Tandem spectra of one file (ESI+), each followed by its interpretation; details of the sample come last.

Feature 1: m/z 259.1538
Peak: 111.0807, Intensity: 10 [C7H11O+]
Peak: 121.1013, Intensity: 9
Peak: 125.1326, Intensity: 10 [C9H17+]
Peak: 135.1168, Intensity: 12 [C10H15+]
Peak: 137.0961, Intensity: 11
Peak: 149.1324, Intensity: 28 [C11H17+]
Peak: 153.1273, Intensity: 28 [C10H17O+]
Peak: 177.1273, Intensity: 57 [C12H17O+ (CH6O4 lost)]
Peak: 183.1016, Intensity: 11 [C10H15O3+ (C3H8O2 lost)]
Peak: 195.1379, Intensity: 100 [C12H19O2+ (CH2O2 + H2O lost)]
Peak: 206.1255, Intensity: 23
Peak: 223.1325, Intensity: 11 [C13H19O3+ (2 H2O lost)]
Peak: 224.1361, Intensity: 18
Peak: 242.1463, Intensity: 18
Assignment: Ion C13H23O5+, likely [M+H]+ of C13H22O5; structure open. (p = 0.99). Elutes at 5.8 min.

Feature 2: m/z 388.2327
Peak: 97.0652, Intensity: 25 [C6H9O+]
Peak: 109.0651, Intensity: 36 [C7H9O+]
Peak: 111.0808, Intensity: 19 [C7H11O+]
Peak: 113.0600, Intensity: 19 [C6H9O2+]
Peak: 121.1014, Intensity: 16
Peak: 123.0806, Intensity: 45
Peak: 127.0754, Intensity: 15 [C7H11O2+]
Peak: 137.0962, Intensity: 16
Peak: 153.0910, Intensity: 15 [C9H13O2+]
Peak: 167.0702, Intensity: 14 [C9H11O3+]
Peak: 169.0859, Intensity: 100 [C9H13O3+]
Peak: 335.1853, Intensity: 18 [C19H27O5+ (2 H2O + NH3 lost)]
Peak: 353.1586, Intensity: 15
Peak: 353.1963, Intensity: 19 [C19H29O6+ (H2O + NH3 lost)]
Assignment: Ion C19H34NO7+, likely [M+NH4]+ of C19H30O7; structure open. (p = 0.93). Elutes at 5.9 min.

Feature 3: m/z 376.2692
Peak: 81.0705, Intensity: 15 [C6H9+]
Peak: 90.0555, Intensity: 100 [C3H8NO2+]
Peak: 95.0860, Intensity: 24 [C7H11+]
Peak: 97.0653, Intensity: 18 [C6H9O+]
Peak: 109.0652, Intensity: 11 [C7H9O+]
Peak: 109.1016, Intensity: 18 [C8H13+]
Peak: 115.0756, Intensity: 18 [C6H11O2+]
Peak: 121.1014, Intensity: 12
Peak: 123.0807, Intensity: 12
Peak: 169.0860, Intensity: 19 [C9H13O3+]
Peak: 251.2006, Intensity: 16 [C16H27O2+]
Peak: 280.2271, Intensity: 14 [C17H30NO2+ (C2H8O4 lost)]
Peak: 308.2219, Intensity: 12 [C18H30NO3+ (CH8O3 lost)]
Peak: 340.2482, Intensity: 23 [C19H34NO4+ (2 H2O lost)]
Assignment: Ion C19H38NO6+, likely [M+H]+ of C19H37NO6; structure open. Likely class: Carboxylic acids and derivatives. (p = 0.95). Elutes at 6.0 min.

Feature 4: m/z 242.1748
Peak: 81.0704, Intensity: 12 [C6H9+]
Peak: 82.0737, Intensity: 4
Peak: 84.0813, Intensity: 4 [C5H10N+]
Peak: 95.0860, Intensity: 3 [C7H11+]
Peak: 123.1170, Intensity: 15 [C9H15+]
Peak: 124.1203, Intensity: 7
Peak: 138.1277, Intensity: 11 [C9H16N+]
Peak: 140.1433, Intensity: 4 [C9H18N+]
Peak: 141.1468, Intensity: 2
Peak: 156.1382, Intensity: 3 [C9H18NO+ (C4H6O2 lost)]
Peak: 178.1311, Intensity: 1
Peak: 206.1258, Intensity: 2
Peak: 207.1380, Intensity: 2 [C13H19O2+ (H2O + NH3 lost)]
Peak: 242.1746, Intensity: 100 [C13H24NO3+ precursor]
Assignment: Ion C13H24NO3+, likely [M+H]+ of C13H23NO3; structure open. (p = 0.84). Elutes at 6.0 min.
Candidates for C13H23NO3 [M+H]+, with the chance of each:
CC1(C)CC(OC(=O)C2CC2)CC(C)(C)N1O, p=10%
C=C(C)C(=O)OC1CC(C)(C)N(O)C(C)(C)C1, p=5%
something else, p=85%

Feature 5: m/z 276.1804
Peak: 111.0807, Intensity: 5 [C7H11O+]
Peak: 125.1326, Intensity: 5
Peak: 135.1168, Intensity: 5 [C10H15+]
Peak: 137.0960, Intensity: 7
Peak: 149.1325, Intensity: 18 [C11H17+]
Peak: 153.1273, Intensity: 15 [C10H17O+]
Peak: 177.1273, Intensity: 40 [C12H17O+ (CH9NO4 lost)]
Peak: 183.1016, Intensity: 10
Peak: 195.1379, Intensity: 100 [C12H19O2+ (CH7NO3 lost)]
Peak: 205.1223, Intensity: 8 [C13H17O2+ (H9NO3 lost)]
Peak: 213.1484, Intensity: 12
Peak: 223.1327, Intensity: 21 [C13H19O3+ (2 H2O + NH3 lost)]
Peak: 241.1432, Intensity: 10 [C13H21O4+ (H2O + NH3 lost)]
Peak: 259.1540, Intensity: 7
Assignment: Level 3: related to the [M+NH4]+ ion of 4-Oxododecanedioic acid, O=C(O)CCCCCCCC(=O)CCC(=O)O, with +CH2 (+14.0157 Da). 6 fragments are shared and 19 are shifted. Formula C13H22O5, [M+NH4]+. The link is tentative. Elutes at 6.0 min.

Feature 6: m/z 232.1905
Peak: 88.0762, Intensity: 100 [C4H10NO+]
Peak: 106.0866, Intensity: 15 [C4H12NO2+]
Peak: 109.1015, Intensity: 3
Peak: 116.0709, Intensity: 4
Peak: 151.1117, Intensity: 3
Peak: 155.1064, Intensity: 2
Peak: 171.1379, Intensity: 69 [C10H19O2+ (C2H7NO lost)]
Peak: 179.1068, Intensity: 2
Peak: 186.0912, Intensity: 3
Peak: 197.1173, Intensity: 2
Peak: 215.1275, Intensity: 6
Peak: 232.1902, Intensity: 21 [C12H26NO3+ precursor]
Assignment: The ion is C12H26NO3+. (p = 1.00). Elutes at 6.1 min.

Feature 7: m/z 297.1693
Peak: 97.0652, Intensity: 60 [C6H9O+]
Peak: 107.0858, Intensity: 40 [C8H11+]
Peak: 109.0651, Intensity: 45 [C7H9O+]
Peak: 109.1014, Intensity: 37 [C8H13+]
Peak: 119.0856, Intensity: 35 [C9H11+]
Peak: 123.0806, Intensity: 100
Peak: 135.0804, Intensity: 38 [C9H11O+]
Peak: 137.0960, Intensity: 42
Peak: 139.0754, Intensity: 86 [C8H11O2+]
Peak: 159.1167, Intensity: 40 [C12H15+]
Peak: 181.0859, Intensity: 50 [C10H13O3+]
Peak: 261.1486, Intensity: 46 [C16H21O3+ (2 H2O lost)]
Peak: 279.1589, Intensity: 46 [C16H23O4+ (H2O lost)]
Peak: 297.1697, Intensity: 49 [C16H25O5+ precursor]
Assignment: The ion is C16H25O5+. (p = 1.00). Elutes at 6.1 min.

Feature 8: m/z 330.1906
Peak: 97.0652, Intensity: 21 [C6H9O+]
Peak: 109.0651, Intensity: 28 [C7H9O+]
Peak: 113.0600, Intensity: 24 [C6H9O2+]
Peak: 123.0806, Intensity: 61
Peak: 155.1067, Intensity: 15 [C9H15O2+]
Peak: 169.0859, Intensity: 100 [C9H13O3+]
Peak: 203.1432, Intensity: 15 [C14H19O+]
Peak: 221.1533, Intensity: 19 [C14H21O2+]
Peak: 231.1380, Intensity: 29 [C15H19O2+ (CH9NO4 lost)]
Peak: 249.1485, Intensity: 37 [C15H21O3+ (CH7NO3 lost)]
Peak: 267.1588, Intensity: 35 [C15H23O4+ (CH5NO2 lost)]
Peak: 277.1433, Intensity: 33 [C16H21O4+ (2 H2O + NH3 lost)]
Peak: 295.1540, Intensity: 56 [C16H23O5+ (H2O + NH3 lost)]
Peak: 313.1643, Intensity: 69 [C16H25O6+ (NH3 lost)]
Assignment: Ion C16H28NO6+, likely [M+NH4]+ of C16H24O6; structure open. (p = 0.94). Elutes at 6.1 min.

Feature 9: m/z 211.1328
Peak: 95.0860, Intensity: 24 [C7H11+]
Peak: 107.0858, Intensity: 35 [C8H11+]
Peak: 109.1014, Intensity: 23 [C8H13+]
Peak: 113.0600, Intensity: 47 [C6H9O2+ (C6H10O lost)]
Peak: 119.0857, Intensity: 31 [C9H11+ (C3H8O3 lost)]
Peak: 123.0806, Intensity: 28
Peak: 123.1169, Intensity: 26 [C9H15+ (C3H4O3 lost)]
Peak: 133.1012, Intensity: 22 [C10H13+ (C2H6O3 lost)]
Peak: 147.1167, Intensity: 55 [C11H15+ (CH2O2 + H2O lost)]
Peak: 149.0596, Intensity: 21 [C9H9O2+ (C3H10O lost)]
Peak: 151.1117, Intensity: 100 [C10H15O+ (C2H4O2 lost)]
Peak: 165.1273, Intensity: 32 [C11H17O+ (CH2O2 lost)]
Peak: 175.1118, Intensity: 26 [C12H15O+ (2 H2O lost)]
Peak: 193.1223, Intensity: 38 [C12H17O2+ (H2O lost)]
Assignment: The ion is C12H19O3+. (p = 1.00). Elutes at 6.2 min.

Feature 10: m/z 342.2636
Peak: 81.0704, Intensity: 12 [C6H9+]
Peak: 84.0814, Intensity: 6 [C5H10N+]
Peak: 97.0653, Intensity: 4 [C6H9O+]
Peak: 123.0807, Intensity: 6
Peak: 123.1170, Intensity: 25 [C9H15+]
Peak: 140.1434, Intensity: 15 [C9H18N+]
Peak: 149.0233, Intensity: 4
Peak: 165.0910, Intensity: 4 [C10H13O2+]
Peak: 261.1486, Intensity: 6
Peak: 279.1598, Intensity: 4
Peak: 289.1442, Intensity: 5
Peak: 307.1540, Intensity: 11
Peak: 325.1654, Intensity: 7
Peak: 342.2649, Intensity: 100 [C19H36NO4+ precursor]
Assignment: The ion is C19H36NO4+. (p = 0.96). Elutes at 6.3 min.

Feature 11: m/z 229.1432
Peak: 81.0704, Intensity: 11 [C6H9+]
Peak: 95.0859, Intensity: 12 [C7H11+]
Peak: 105.0702, Intensity: 19 [C8H9+]
Peak: 107.0858, Intensity: 21 [C8H11+]
Peak: 109.0651, Intensity: 10 [C7H9O+]
Peak: 119.0857, Intensity: 14 [C9H11+]
Peak: 121.1013, Intensity: 15
Peak: 123.1169, Intensity: 23 [C9H15+]
Peak: 137.1324, Intensity: 15 [C10H17+ (C2H4O4 lost)]
Peak: 147.1167, Intensity: 85 [C11H15+ (CH6O4 lost)]
Peak: 165.1273, Intensity: 100 [C11H17O+ (CH2O2 + H2O lost)]
Peak: 175.1116, Intensity: 10 [C12H15O+ (3 H2O lost)]
Peak: 193.1222, Intensity: 76 [C12H17O2+ (2 H2O lost)]
Peak: 229.1431, Intensity: 32 [C12H21O4+ precursor]
Assignment: C12H20O4, [M+H]+: FA 12:2;O2 or an isomer (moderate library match). Elutes at 6.3 min.

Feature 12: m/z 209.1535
Peak: 81.0704, Intensity: 28 [C6H9+]
Peak: 95.0860, Intensity: 55 [C7H11+]
Peak: 107.0858, Intensity: 57 [C8H11+]
Peak: 109.1014, Intensity: 67 [C8H13+]
Peak: 121.1013, Intensity: 57
Peak: 123.1169, Intensity: 38 [C9H15+ (C4H6O2 lost)]
Peak: 149.0961, Intensity: 33 [C10H13O+ (C3H8O lost)]
Peak: 149.1324, Intensity: 100 [C11H17+ (C2H4O2 lost)]
Peak: 151.1116, Intensity: 44 [C10H15O+ (C3H6O lost)]
Peak: 167.1064, Intensity: 44 [C10H15O2+ (C3H6 lost)]
Peak: 167.1429, Intensity: 41 [C11H19O+ (C2H2O lost)]
Peak: 173.1324, Intensity: 28 [C13H17+ (2 H2O lost)]
Peak: 191.1429, Intensity: 53 [C13H19O+ (H2O lost)]
Peak: 209.1529, Intensity: 41 [C13H21O2+ precursor]
Assignment: The ion is C13H21O2+. (p = 1.00). Elutes at 6.3 min.

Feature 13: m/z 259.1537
Peak: 83.0860, Intensity: 21 [C6H11+]
Peak: 93.0703, Intensity: 19 [C7H9+]
Peak: 97.1016, Intensity: 74 [C7H13+]
Peak: 107.0858, Intensity: 42 [C8H11+]
Peak: 111.0807, Intensity: 17 [C7H11O+]
Peak: 113.0599, Intensity: 20 [C6H9O2+]
Peak: 125.0962, Intensity: 100 [C8H13O+]
Peak: 135.0805, Intensity: 23 [C9H11O+]
Peak: 153.0909, Intensity: 22 [C9H13O2+]
Peak: 171.1008, Intensity: 18
Peak: 189.1121, Intensity: 33 [C9H17O4+ (C4H6O lost)]
Peak: 195.1378, Intensity: 27 [C12H19O2+ (CH2O2 + H2O lost)]
Peak: 203.1276, Intensity: 38 [C10H19O4+ (C3H4O lost)]
Peak: 259.1523, Intensity: 38 [C13H23O5+ precursor]
Assignment: The ion is C13H23O5+. (p = 1.00). Elutes at 6.3 min.

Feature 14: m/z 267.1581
Peak: 109.0651, Intensity: 24 [C7H9O+]
Peak: 121.1013, Intensity: 21
Peak: 123.0806, Intensity: 38
Peak: 151.0754, Intensity: 36 [C9H11O2+]
Peak: 161.1324, Intensity: 21 [C12H17+]
Peak: 163.1117, Intensity: 22 [C11H15O+]
Peak: 189.1273, Intensity: 28 [C13H17O+ (C2H6O3 lost)]
Peak: 203.1430, Intensity: 24 [C14H19O+ (CH2O2 + H2O lost)]
Peak: 205.1563, Intensity: 34
Peak: 209.1167, Intensity: 27 [C12H17O3+ (C3H6O lost)]
Peak: 221.1533, Intensity: 23 [C14H21O2+ (CH2O2 lost)]
Peak: 231.1378, Intensity: 32 [C15H19O2+ (2 H2O lost)]
Peak: 249.1480, Intensity: 53 [C15H21O3+ (H2O lost)]
Peak: 267.1575, Intensity: 100 [C15H23O4+ precursor]
Assignment: Level 3: related to the [M+H]+ ion of parthenolide, C=C1C(=O)OC2C1CCC(C)=CCCC1(C)OC21, with +H2O (+18.0106 Da). (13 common, 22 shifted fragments) That gives C15H23O4+. Most simply water added: a hydrated form, or a less dehydrated ion of the same compound, position undetermined. The link is tentative. Elutes at 6.3 min.

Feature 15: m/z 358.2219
Peak: 97.0652, Intensity: 51 [C6H9O+]
Peak: 109.0651, Intensity: 53 [C7H9O+]
Peak: 123.0806, Intensity: 67
Peak: 137.0961, Intensity: 61
Peak: 139.0753, Intensity: 100 [C8H11O2+]
Peak: 169.0859, Intensity: 67 [C9H13O3+]
Peak: 179.1065, Intensity: 88 [C11H15O2+]
Peak: 197.1171, Intensity: 51 [C11H17O3+]
Peak: 259.1693, Intensity: 50 [C17H23O2+ (CH9NO4 lost)]
Peak: 265.1429, Intensity: 60 [C15H21O4+ (C3H11NO2 lost)]
Peak: 277.1800, Intensity: 74 [C17H25O3+ (CH7NO3 lost)]
Peak: 305.1747, Intensity: 82 [C18H25O4+ (2 H2O + NH3 lost)]
Peak: 323.1483, Intensity: 47
Peak: 323.1855, Intensity: 92 [C18H27O5+ (H2O + NH3 lost)]
Assignment: The ion is C18H32NO6+. (p = 1.00). Elutes at 6.4 min.

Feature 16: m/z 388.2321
Peak: 81.0705, Intensity: 8 [C6H9+]
Peak: 97.0652, Intensity: 12 [C6H9O+]
Peak: 109.0650, Intensity: 39 [C7H9O+]
Peak: 111.0807, Intensity: 8 [C7H11O+]
Peak: 113.0601, Intensity: 11 [C6H9O2+]
Peak: 121.1013, Intensity: 7
Peak: 123.0806, Intensity: 21
Peak: 137.0960, Intensity: 7
Peak: 139.0753, Intensity: 8 [C8H11O2+]
Peak: 169.0858, Intensity: 100 [C9H13O3+]
Peak: 289.1801, Intensity: 8 [C18H25O3+ (CH9NO4 lost)]
Peak: 307.1907, Intensity: 9 [C18H27O4+ (CH7NO3 lost)]
Peak: 335.1846, Intensity: 13
Peak: 353.1966, Intensity: 14 [C19H29O6+ (H2O + NH3 lost)]
Assignment: Ion C19H34NO7+, likely [M+NH4]+ of C19H30O7; structure open. (p = 0.94). Elutes at 6.4 min.

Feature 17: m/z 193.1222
Peak: 91.0547, Intensity: 13 [C7H7+]
Peak: 105.0702, Intensity: 44 [C8H9+ (C4H8O2 lost)]
Peak: 107.0858, Intensity: 20 [C8H11+ (C4H6O2 lost)]
Peak: 109.0651, Intensity: 15 [C7H9O+ (C5H8O lost)]
Peak: 119.0857, Intensity: 26 [C9H11+ (C3H6O2 lost)]
Peak: 133.1012, Intensity: 32 [C10H13+ (C2H4O2 lost)]
Peak: 135.0805, Intensity: 14 [C9H11O+ (C3H6O lost)]
Peak: 135.1168, Intensity: 17 [C10H15+ (C2H2O2 lost)]
Peak: 147.1167, Intensity: 100 [C11H15+ (CH2O2 lost)]
Peak: 151.1117, Intensity: 19 [C10H15O+ (C2H2O lost)]
Peak: 165.1272, Intensity: 19 [C11H17O+ (CO lost)]
Peak: 175.0752, Intensity: 12
Peak: 175.1117, Intensity: 30 [C12H15O+ (H2O lost)]
Peak: 193.1219, Intensity: 46 [C12H17O2+ precursor]
Assignment: The ion is C12H17O2+. May be an in-source fragment. (p = 1.00). Elutes at 6.4 min.

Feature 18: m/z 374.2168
Peak: 95.0860, Intensity: 38 [C7H11+]
Peak: 97.0653, Intensity: 53 [C6H9O+]
Peak: 107.0858, Intensity: 42 [C8H11+]
Peak: 109.0651, Intensity: 78 [C7H9O+]
Peak: 111.0807, Intensity: 56 [C7H11O+]
Peak: 113.0599, Intensity: 59 [C6H9O2+]
Peak: 121.1013, Intensity: 38
Peak: 123.0806, Intensity: 97
Peak: 153.0910, Intensity: 50 [C9H13O2+]
Peak: 169.0860, Intensity: 100 [C9H13O3+]
Peak: 261.1484, Intensity: 48 [C16H21O3+]
Peak: 279.1591, Intensity: 44 [C16H23O4+ (C2H9NO3 lost)]
Peak: 321.1696, Intensity: 46 [C18H25O5+ (2 H2O + NH3 lost)]
Peak: 339.1798, Intensity: 61 [C18H27O6+ (H2O + NH3 lost)]
Assignment: Ion C18H32NO7+, likely [M+NH4]+ of C18H28O7; structure open. (p = 0.97). Elutes at 6.4 min.

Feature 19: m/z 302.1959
Peak: 86.0969, Intensity: 32
Peak: 88.0762, Intensity: 78
Peak: 106.0866, Intensity: 100
Peak: 123.0805, Intensity: 34
Peak: 141.0909, Intensity: 24 [C8H13O2+]
Peak: 161.1324, Intensity: 33 [C12H17+]
Peak: 203.1429, Intensity: 30 [C14H19O+ (CH9NO4 lost)]
Peak: 221.1534, Intensity: 60 [C14H21O2+ (CH7NO3 lost)]
Peak: 227.1277, Intensity: 39 [C12H19O4+ (C3H9NO lost)]
Peak: 231.1377, Intensity: 55 [C15H19O2+ (H9NO3 lost)]
Peak: 249.1483, Intensity: 81 [C15H21O3+ (2 H2O + NH3 lost)]
Peak: 267.1589, Intensity: 64 [C15H23O4+ (H2O + NH3 lost)]
Peak: 284.2216, Intensity: 55
Peak: 285.1690, Intensity: 21
Assignment: The ion is C15H28NO5+. (p = 1.00). Elutes at 6.5 min.

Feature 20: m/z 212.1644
Peak: 81.0704, Intensity: 32 [C6H9+]
Peak: 83.0861, Intensity: 37 [C6H11+]
Peak: 93.0704, Intensity: 35 [C7H9+]
Peak: 95.0859, Intensity: 18 [C7H11+]
Peak: 97.0652, Intensity: 15 [C6H9O+]
Peak: 107.0859, Intensity: 29 [C8H11+]
Peak: 111.0808, Intensity: 14 [C7H11O+]
Peak: 121.1014, Intensity: 19
Peak: 149.1325, Intensity: 76 [C11H17+ (CH5NO2 lost)]
Peak: 166.1590, Intensity: 100 [C11H20N+ (CH2O2 lost)]
Peak: 167.1430, Intensity: 22 [C11H19O+ (CH3NO lost)]
Peak: 184.1696, Intensity: 14 [C11H22NO+ (CO lost)]
Peak: 194.1538, Intensity: 18 [C12H20NO+ (H2O lost)]
Peak: 212.1643, Intensity: 99 [C12H22NO2+ precursor]
Assignment: The ion is C12H22NO2+. (p = 1.00). Elutes at 6.5 min.

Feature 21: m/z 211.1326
Peak: 81.0704, Intensity: 11 [C6H9+]
Peak: 95.0859, Intensity: 10 [C7H11+]
Peak: 107.0858, Intensity: 18 [C8H11+]
Peak: 109.0650, Intensity: 9 [C7H9O+]
Peak: 109.1014, Intensity: 12 [C8H13+]
Peak: 119.0857, Intensity: 22 [C9H11+ (C3H8O3 lost)]
Peak: 123.0806, Intensity: 16
Peak: 123.1169, Intensity: 18 [C9H15+ (C3H4O3 lost)]
Peak: 133.1012, Intensity: 14 [C10H13+ (C2H6O3 lost)]
Peak: 147.1167, Intensity: 36 [C11H15+ (CH2O2 + H2O lost)]
Peak: 151.1117, Intensity: 100 [C10H15O+ (C2H4O2 lost)]
Peak: 165.1273, Intensity: 14 [C11H17O+ (CH2O2 lost)]
Peak: 175.1116, Intensity: 13 [C12H15O+ (2 H2O lost)]
Peak: 193.1222, Intensity: 21 [C12H17O2+ (H2O lost)]
Assignment: Ion C12H19O3+, likely [M+H]+ of C12H18O3; structure open. (p = 0.86). Elutes at 6.9 min.

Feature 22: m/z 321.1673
Peak: 95.0860, Intensity: 3 [C7H11+]
Peak: 97.0652, Intensity: 3 [C6H9O+]
Peak: 107.0858, Intensity: 3 [C8H11+]
Peak: 109.0651, Intensity: 3 [C7H9O+]
Peak: 109.1015, Intensity: 3 [C8H13+]
Peak: 119.0857, Intensity: 3 [C9H11+]
Peak: 121.1014, Intensity: 3
Peak: 123.0805, Intensity: 7
Peak: 233.1510, Intensity: 22 [C13H22NaO2+ (C3H4O3 lost)]
Peak: 257.1532, Intensity: 3
Peak: 259.1666, Intensity: 8 [C15H24NaO2+ (CH2O3 lost)]
Peak: 275.1620, Intensity: 8 [C15H24NaO3+ (CH2O2 lost)]
Peak: 303.1574, Intensity: 10 [C16H24NaO4+ (H2O lost)]
Peak: 321.1671, Intensity: 100 [C16H26NaO5+ precursor]
Assignment: Ion C16H26NaO5+, likely [M+Na]+ of C16H26O5; structure open. (p = 0.95). Elutes at 7.1 min.
Candidates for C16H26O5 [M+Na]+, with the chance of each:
CC1CCC2(C)C(C)C(O)OC3OC4(C)CCC1C32OO4, p=13%
CC1CCC2C(C)C(O)OC3OC4(C)CCC1C32COO4, p=7%
CC1CCC2C(C)C(O)OC3OC4(C)CCCC1C32OO4, p=3%
something else, p=77%

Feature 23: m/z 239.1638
Peak: 95.0860, Intensity: 8 [C7H11+]
Peak: 101.0600, Intensity: 10 [C5H9O2+]
Peak: 107.0858, Intensity: 7 [C8H11+]
Peak: 109.1015, Intensity: 7 [C8H13+]
Peak: 119.0857, Intensity: 8 [C9H11+]
Peak: 121.1013, Intensity: 28
Peak: 123.0806, Intensity: 100
Peak: 133.1012, Intensity: 8 [C10H13+]
Peak: 135.1168, Intensity: 11 [C10H15+]
Peak: 161.1324, Intensity: 8 [C12H17+ (C2H6O3 lost)]
Peak: 163.1117, Intensity: 13 [C11H15O+ (C3H8O2 lost)]
Peak: 175.1481, Intensity: 8 [C13H19+ (CH2O2 + H2O lost)]
Peak: 221.1534, Intensity: 8 [C14H21O2+ (H2O lost)]
Peak: 239.1635, Intensity: 8 [C14H23O3+ precursor]
Assignment: Ion C14H23O3+, likely [M+H]+ of C14H22O3; structure open. (p = 0.83). Elutes at 7.1 min.

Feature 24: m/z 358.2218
Peak: 97.0653, Intensity: 46 [C6H9O+]
Peak: 109.0651, Intensity: 56 [C7H9O+]
Peak: 109.1014, Intensity: 32 [C8H13+]
Peak: 111.0807, Intensity: 31 [C7H11O+]
Peak: 113.0600, Intensity: 29 [C6H9O2+]
Peak: 123.0806, Intensity: 66
Peak: 137.0960, Intensity: 29
Peak: 139.0754, Intensity: 100 [C8H11O2+]
Peak: 169.0859, Intensity: 100 [C9H13O3+]
Peak: 265.1432, Intensity: 33 [C15H21O4+ (C3H11NO2 lost)]
Peak: 277.1794, Intensity: 37 [C17H25O3+ (CH7NO3 lost)]
Peak: 287.1642, Intensity: 34 [C18H23O3+ (H9NO3 lost)]
Peak: 305.1746, Intensity: 69 [C18H25O4+ (2 H2O + NH3 lost)]
Peak: 323.1845, Intensity: 78
Assignment: Ion C18H32NO6+, likely [M+NH4]+ of C18H28O6; structure open. (p = 0.98). Elutes at 7.1 min.

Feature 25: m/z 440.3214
Peak: 95.0858, Intensity: 4 [C7H11+]
Peak: 97.0653, Intensity: 25 [C6H9O+]
Peak: 99.0807, Intensity: 5 [C6H11O+]
Peak: 109.0649, Intensity: 5 [C7H9O+]
Peak: 115.0756, Intensity: 100 [C6H11O2+]
Peak: 117.0912, Intensity: 57 [C6H13O2+]
Peak: 123.0807, Intensity: 8
Peak: 173.1174, Intensity: 7 [C9H17O3+]
Peak: 175.1330, Intensity: 21 [C9H19O3+]
Peak: 231.1581, Intensity: 8
Peak: 233.1738, Intensity: 7
Peak: 387.1772, Intensity: 4
Peak: 405.1891, Intensity: 8
Peak: 408.2307, Intensity: 7
Assignment: Ion C21H46NO8+, likely [M+NH4]+ of C21H42O8; structure open. (p = 0.95). Elutes at 7.2 min.

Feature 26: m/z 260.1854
Peak: 95.0860, Intensity: 8 [C7H11+]
Peak: 107.0858, Intensity: 7 [C8H11+]
Peak: 109.1015, Intensity: 6 [C8H13+]
Peak: 113.0600, Intensity: 27 [C6H9O2+]
Peak: 119.0857, Intensity: 9 [C9H11+]
Peak: 121.1013, Intensity: 25
Peak: 123.1170, Intensity: 15 [C9H15+]
Peak: 151.1481, Intensity: 9 [C11H19+]
Peak: 161.1324, Intensity: 46 [C12H17+ (CH9NO4 lost)]
Peak: 179.1430, Intensity: 100 [C12H19O+ (CH7NO3 lost)]
Peak: 197.1536, Intensity: 43 [C12H21O2+ (CH5NO2 lost)]
Peak: 207.1379, Intensity: 21 [C13H19O2+ (2 H2O + NH3 lost)]
Peak: 225.1483, Intensity: 9 [C13H21O3+ (H2O + NH3 lost)]
Peak: 243.1590, Intensity: 81 [C13H23O4+ (NH3 lost)]
Assignment: Ion C13H26NO4+, likely [M+NH4]+ of C13H22O4; structure open. (p = 0.97). Elutes at 7.2 min.

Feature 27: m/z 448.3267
Peak: 81.0705, Intensity: 14 [C6H9+]
Peak: 93.0705, Intensity: 11 [C7H9+]
Peak: 95.0861, Intensity: 18 [C7H11+]
Peak: 97.0654, Intensity: 10 [C6H9O+]
Peak: 102.0553, Intensity: 9 [C4H8NO2+]
Peak: 107.0859, Intensity: 12 [C8H11+]
Peak: 109.1015, Intensity: 15 [C8H13+]
Peak: 121.1014, Intensity: 14
Peak: 133.1012, Intensity: 10 [C10H13+]
Peak: 358.2737, Intensity: 17 [C23H36NO2+ (H10O5 lost)]
Peak: 376.2852, Intensity: 10 [C23H38NO3+ (H8O4 lost)]
Peak: 394.2951, Intensity: 11 [C23H40NO4+ (3 H2O lost)]
Peak: 412.3058, Intensity: 44 [C23H42NO5+ (2 H2O lost)]
Peak: 430.3163, Intensity: 100 [C23H44NO6+ (H2O lost)]
Assignment: Ion C23H46NO7+, likely [M+H]+ of C23H45NO7; structure open. (p = 0.74). Elutes at 7.2 min.
Candidates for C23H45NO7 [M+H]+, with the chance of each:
CC(O)(CCCCCCCCCCCCCC1OC(O)C(N)C(O)C1O)CCC(=O)O, p=15%
something else, p=85%

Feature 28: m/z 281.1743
Peak: 95.0860, Intensity: 50 [C7H11+]
Peak: 97.0653, Intensity: 51 [C6H9O+]
Peak: 107.0859, Intensity: 46 [C8H11+]
Peak: 109.0651, Intensity: 62
Peak: 109.1015, Intensity: 43 [C8H13+]
Peak: 119.0858, Intensity: 43 [C9H11+]
Peak: 121.1014, Intensity: 54
Peak: 123.0806, Intensity: 100
Peak: 137.0961, Intensity: 51
Peak: 175.1117, Intensity: 47 [C12H15O+]
Peak: 193.1221, Intensity: 94 [C12H17O2+ (C4H8O2 lost)]
Peak: 245.1535, Intensity: 58 [C16H21O2+ (2 H2O lost)]
Peak: 263.1646, Intensity: 65 [C16H23O3+ (H2O lost)]
Peak: 281.1734, Intensity: 86 [C16H25O4+ precursor]
Assignment: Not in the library, but it fragments like 1,7,7-Trimethyl-1,2,3,3a,5a,6,7,8-Octahydrocyclopenta[c]pentalene-4-Carboxylic Acid (CC1CCC2C(C(=O)O)=CC3CC(C)(C)CC132) offset by +46.0055 = +CH2O2. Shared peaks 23, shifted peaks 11. Likely C16H24O4, observed as [M+H]+. The link is tentative. Elutes at 7.3 min.

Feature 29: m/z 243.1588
Peak: 81.0704, Intensity: 19 [C6H9+]
Peak: 95.0860, Intensity: 21 [C7H11+]
Peak: 105.0702, Intensity: 20 [C8H9+]
Peak: 107.0858, Intensity: 17 [C8H11+]
Peak: 113.0599, Intensity: 18 [C6H9O2+]
Peak: 119.0857, Intensity: 24 [C9H11+]
Peak: 121.1013, Intensity: 34
Peak: 161.1324, Intensity: 100 [C12H17+ (CH6O4 lost)]
Peak: 171.1167, Intensity: 19 [C13H15+ (H8O4 lost)]
Peak: 179.1429, Intensity: 94 [C12H19O+ (CH2O2 + H2O lost)]
Peak: 189.1273, Intensity: 22 [C13H17O+ (3 H2O lost)]
Peak: 197.1535, Intensity: 19 [C12H21O2+ (CH2O2 lost)]
Peak: 207.1378, Intensity: 96 [C13H19O2+ (2 H2O lost)]
Peak: 243.1585, Intensity: 42 [C13H23O4+ precursor]
Assignment: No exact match. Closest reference: Dodecanedioic acid, O=C(O)CCCCCCCCCCC(=O)O ([M+H]+ 231.1591), shifted by +12.0000 (+C). (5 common, 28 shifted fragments) So [M+H]+ of C13H22O4. The scaffold is a hypothesis. Elutes at 7.4 min.

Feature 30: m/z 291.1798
Peak: 83.0497, Intensity: 10 [C5H7O+]
Peak: 89.0602, Intensity: 45 [C4H9O2+]
Peak: 101.0601, Intensity: 18 [C5H9O2+]
Peak: 101.0964, Intensity: 7 [C6H13O+]
Peak: 107.0706, Intensity: 18 [C4H11O3+]
Peak: 111.0443, Intensity: 30 [C6H7O2+]
Peak: 123.0806, Intensity: 4
Peak: 129.0547, Intensity: 12 [C6H9O3+]
Peak: 145.1222, Intensity: 14 [C8H17O2+]
Peak: 155.0702, Intensity: 42 [C8H11O3+]
Peak: 157.0859, Intensity: 4 [C8H13O3+]
Peak: 163.1328, Intensity: 34 [C8H19O3+]
Peak: 173.0808, Intensity: 100 [C8H13O4+]
Peak: 217.1061, Intensity: 5
Assignment: Ion C14H27O6+, likely [M+H]+ of C14H26O6; structure open. (p = 0.97). Elutes at 7.4 min.
Candidates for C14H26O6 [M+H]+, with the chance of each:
6-[2-(2-butoxyethoxy)ethoxy]-6-oxohexanoic acid, CCCCOCCOCCOC(=O)CCCCC(=O)O, p=46%
something else, p=54%

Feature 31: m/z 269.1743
Peak: 81.0704, Intensity: 43 [C6H9+]
Peak: 95.0860, Intensity: 65 [C7H11+]
Peak: 107.0858, Intensity: 100 [C8H11+]
Peak: 109.1014, Intensity: 79 [C8H13+]
Peak: 111.0443, Intensity: 44
Peak: 121.1013, Intensity: 74
Peak: 123.0806, Intensity: 75
Peak: 123.1169, Intensity: 88 [C9H15+]
Peak: 125.0961, Intensity: 82 [C8H13O+]
Peak: 147.1167, Intensity: 61 [C11H15+]
Peak: 187.1480, Intensity: 40 [C14H19+ (CH6O4 lost)]
Peak: 193.1222, Intensity: 44 [C12H17O2+ (C3H8O2 lost)]
Peak: 233.1534, Intensity: 57 [C15H21O2+ (2 H2O lost)]
Peak: 251.1642, Intensity: 55 [C15H23O3+ (H2O lost)]
Assignment: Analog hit: Dihydroartemisinin | CC1CCC2C(C)C(O)OC3OC4(C)CCC1C32OO4 | [M+H-H2O]+ | delta +2.0157 | +H2. 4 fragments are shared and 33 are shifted. That gives C15H25O4+. Probably two more hydrogens (a reduced form); the site is not known. The link is tentative. Elutes at 7.5 min.

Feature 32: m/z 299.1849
Peak: 95.0860, Intensity: 60 [C7H11+]
Peak: 97.0652, Intensity: 81 [C6H9O+]
Peak: 107.0859, Intensity: 58 [C8H11+]
Peak: 109.1014, Intensity: 79 [C8H13+]
Peak: 119.0857, Intensity: 47 [C9H11+]
Peak: 121.1013, Intensity: 84
Peak: 123.0806, Intensity: 77
Peak: 125.0598, Intensity: 46 [C7H9O2+]
Peak: 175.1481, Intensity: 54 [C13H19+]
Peak: 217.1587, Intensity: 49 [C15H21O+ (CH6O4 lost)]
Peak: 235.1691, Intensity: 100 [C15H23O2+ (CH2O2 + H2O lost)]
Peak: 245.1535, Intensity: 65 [C16H21O2+ (3 H2O lost)]
Peak: 263.1638, Intensity: 97 [C16H23O3+ (2 H2O lost)]
Peak: 281.1754, Intensity: 47 [C16H25O4+ (H2O lost)]
Assignment: The ion is C16H27O5+. (p = 1.00). Elutes at 7.5 min.

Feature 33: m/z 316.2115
Peak: 95.0859, Intensity: 39 [C7H11+]
Peak: 97.0652, Intensity: 51 [C6H9O+]
Peak: 109.1014, Intensity: 42 [C8H13+]
Peak: 111.0443, Intensity: 33 [C6H7O2+]
Peak: 121.1013, Intensity: 33
Peak: 175.1480, Intensity: 35 [C13H19+]
Peak: 217.1584, Intensity: 41 [C15H21O+ (CH9NO4 lost)]
Peak: 221.1535, Intensity: 27 [C14H21O2+ (C2H9NO3 lost)]
Peak: 235.1690, Intensity: 96 [C15H23O2+ (CH7NO3 lost)]
Peak: 245.1533, Intensity: 36 [C16H21O2+ (H9NO3 lost)]
Peak: 253.1795, Intensity: 31 [C15H25O3+ (CH5NO2 lost)]
Peak: 263.1640, Intensity: 100 [C16H23O3+ (2 H2O + NH3 lost)]
Peak: 281.1744, Intensity: 81 [C16H25O4+ (H2O + NH3 lost)]
Peak: 299.1845, Intensity: 66
Assignment: The ion is C16H30NO5+. (p = 1.00). Elutes at 7.5 min.

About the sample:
Source given for the study: environmental samples
Acquired on: Q Exactive
Study design: Coastal seawater samples from Algoa Bay, South Africa, collected in 2019, were extracted and profiled by untargeted LC-MS/MS to characterise dissolved organic matter. Runs include DOM samples, Green and Salty sample groups, blanks and pooled QCs.
Preparation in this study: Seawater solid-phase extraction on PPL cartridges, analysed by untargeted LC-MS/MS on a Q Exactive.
Material: coastal sea water DOM
Extract: PPL solid-phase extraction
Data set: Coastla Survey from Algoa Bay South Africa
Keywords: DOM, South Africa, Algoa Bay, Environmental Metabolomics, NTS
